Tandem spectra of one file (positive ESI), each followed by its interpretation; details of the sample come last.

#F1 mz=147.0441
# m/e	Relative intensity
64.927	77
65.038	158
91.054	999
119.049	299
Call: Composition C9H7O2+; not identified further. (p = 1.00). Retention 222 s.
Peak formulas, by exact mass: 119.049 C8H7O+ (CO lost) | 91.054 C7H7+ (C2O2 lost) | 65.038 C5H5+ (C4H2O2 lost)

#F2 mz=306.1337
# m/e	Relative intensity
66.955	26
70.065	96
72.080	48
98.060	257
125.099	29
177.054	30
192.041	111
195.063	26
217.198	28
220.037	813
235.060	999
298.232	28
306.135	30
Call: Composition C16H20NO5+; not identified further. (p = 1.00). Retention 223 s.
Peak formulas, by exact mass: 306.135 precursor | 235.060 C12H11O5+ (C4H9N lost) | 220.037 C11H8O5+• | 192.041 C10H8O4+• | 98.060 C5H8NO+ | 72.080 C4H10N+ | 70.065 C4H8N+

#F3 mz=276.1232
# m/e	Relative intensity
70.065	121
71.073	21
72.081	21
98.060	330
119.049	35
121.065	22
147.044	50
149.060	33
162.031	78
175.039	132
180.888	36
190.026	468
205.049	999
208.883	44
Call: C15H18NO4+; most likely C15H17NO4 as [M+H]+. No structure assigned. (p = 0.99). Retention 227 s.
Peak formulas, by exact mass: 205.049 C11H9O4+ (C4H9N lost) | 190.026 C10H6O4+• | 175.039 C10H7O3+ (C5H11NO lost) | 147.044 C9H7O2+ (C6H11NO2 lost) | 98.060 C5H8NO+ (C10H10O3 lost) | 70.065 C4H8N+
Candidates for C15H17NO4 [M+H]+, with the chance of each: COc1cc2c(cc1C=CC(=O)N1CCCC1)OCO2 (49%) | COc1cc(C=CC(=O)N2CCCC2)cc2c1OCO2 (5%) | other (46%)

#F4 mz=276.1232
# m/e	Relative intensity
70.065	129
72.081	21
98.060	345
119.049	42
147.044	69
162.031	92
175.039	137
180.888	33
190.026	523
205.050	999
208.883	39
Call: C15H18NO4+; most likely C15H17NO4 as [M+H]+. No structure assigned. (p = 0.99). Retention 230 s.
Peak formulas, by exact mass: 205.050 C11H9O4+ (C4H9N lost) | 190.026 C10H6O4+• | 175.039 C10H7O3+ (C5H11NO lost) | 147.044 C9H7O2+ (C6H11NO2 lost) | 119.049 C8H7O+ (C7H11NO3 lost) | 98.060 C5H8NO+ (C10H10O3 lost) | 70.065 C4H8N+
Candidates for C15H17NO4 [M+H]+, with the chance of each: COc1cc2c(cc1C=CC(=O)N1CCCC1)OCO2 (49%) | COc1cc(C=CC(=O)N2CCCC2)cc2c1OCO2 (5%) | other (46%)

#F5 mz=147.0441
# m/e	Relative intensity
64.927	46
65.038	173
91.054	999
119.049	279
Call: Composition C9H7O2+; not identified further. May be an in-source fragment. (p = 1.00). Retention 231 s.
Peak formulas, by exact mass: 119.049 C8H7O+ (CO lost) | 91.054 C7H7+ (C2O2 lost) | 65.038 C5H5+ (C4H2O2 lost)

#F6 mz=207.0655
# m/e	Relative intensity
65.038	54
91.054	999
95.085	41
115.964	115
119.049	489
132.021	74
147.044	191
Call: Composition C11H11O4+; not identified further. Class: Cinnamic acids and derivatives. (p = 1.00). Retention 233 s.
Peak formulas, by exact mass: 147.044 C9H7O2+ (C2H4O2 lost) | 119.049 C8H7O+ (C3H4O3 lost) | 91.054 C7H7+ (C4H4O4 lost) | 65.038 C5H5+ (C6H6O4 lost)

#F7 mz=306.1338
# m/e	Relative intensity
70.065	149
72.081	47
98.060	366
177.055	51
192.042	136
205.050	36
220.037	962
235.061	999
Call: Composition C16H20NO5+; not identified further. (p = 1.00). Retention 236 s.
Peak formulas, by exact mass: 235.061 C12H11O5+ (C4H9N lost) | 220.037 C11H8O5+• | 192.042 C10H8O4+• | 177.055 C10H9O3+ (C6H11NO2 lost) | 98.060 C5H8NO+ | 72.081 C4H10N+ | 70.065 C4H8N+

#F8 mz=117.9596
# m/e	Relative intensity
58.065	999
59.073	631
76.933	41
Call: Unknown. Retention 236 s.

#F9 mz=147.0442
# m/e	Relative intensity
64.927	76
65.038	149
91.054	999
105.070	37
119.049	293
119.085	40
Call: Composition C9H7O2+; not identified further. May be an in-source fragment. (p = 1.00). Retention 237 s.
Peak formulas, by exact mass: 119.049 C8H7O+ (CO lost) | 91.054 C7H7+ (C2O2 lost) | 65.038 C5H5+ (C4H2O2 lost)

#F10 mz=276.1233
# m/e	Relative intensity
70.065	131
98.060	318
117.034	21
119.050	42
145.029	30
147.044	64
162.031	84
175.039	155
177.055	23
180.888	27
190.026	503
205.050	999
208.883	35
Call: C15H18NO4+; most likely C15H17NO4 as [M+H]+. No structure assigned. (p = 0.99). Retention 237 s.
Peak formulas, by exact mass: 205.050 C11H9O4+ (C4H9N lost) | 190.026 C10H6O4+• | 175.039 C10H7O3+ (C5H11NO lost) | 147.044 C9H7O2+ (C6H11NO2 lost) | 119.050 C8H7O+ (C7H11NO3 lost) | 98.060 C5H8NO+ (C10H10O3 lost) | 70.065 C4H8N+
Candidates for C15H17NO4 [M+H]+, with the chance of each: COc1cc2c(cc1C=CC(=O)N1CCCC1)OCO2 (49%) | COc1cc(C=CC(=O)N2CCCC2)cc2c1OCO2 (5%) | other (46%)

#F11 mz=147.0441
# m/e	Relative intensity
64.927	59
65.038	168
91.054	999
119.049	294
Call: Composition C9H7O2+; not identified further. (p = 1.00). Retention 239 s.
Peak formulas, by exact mass: 119.049 C8H7O+ (CO lost) | 91.054 C7H7+ (C2O2 lost) | 65.038 C5H5+ (C4H2O2 lost)

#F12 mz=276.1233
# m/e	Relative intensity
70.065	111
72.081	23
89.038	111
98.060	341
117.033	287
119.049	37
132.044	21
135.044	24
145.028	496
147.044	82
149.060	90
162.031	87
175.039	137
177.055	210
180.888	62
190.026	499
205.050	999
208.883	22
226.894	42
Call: Composition C15H18NO4+; not identified further. (p = 1.00). Retention 241 s.
Peak formulas, by exact mass: 205.050 C11H9O4+ (C4H9N lost) | 190.026 C10H6O4+• | 177.055 C10H9O3+ (C5H9NO lost) | 175.039 C10H7O3+ (C5H11NO lost) | 149.060 C9H9O2+ (C6H9NO2 lost) | 147.044 C9H7O2+ (C6H11NO2 lost) | 145.028 C9H5O2+ (C6H13NO2 lost) | 117.033 C8H5O+ (C7H13NO3 lost) | 98.060 C5H8NO+ (C10H10O3 lost) | 89.038 C7H5+ (C8H13NO4 lost) | 70.065 C4H8N+

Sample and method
Species: Piper
Instrument: Orbitrap ID-X
Preparation in this study: Leaf tissue extracted with ethanol/water (75:25); LC-HRMS on Orbitrap ID-X, dd-MS2 acquisition, 1 uL injection.
This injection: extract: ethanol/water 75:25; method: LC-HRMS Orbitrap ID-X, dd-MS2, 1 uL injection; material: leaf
Study: Piper Plants LC-HRMS Screening
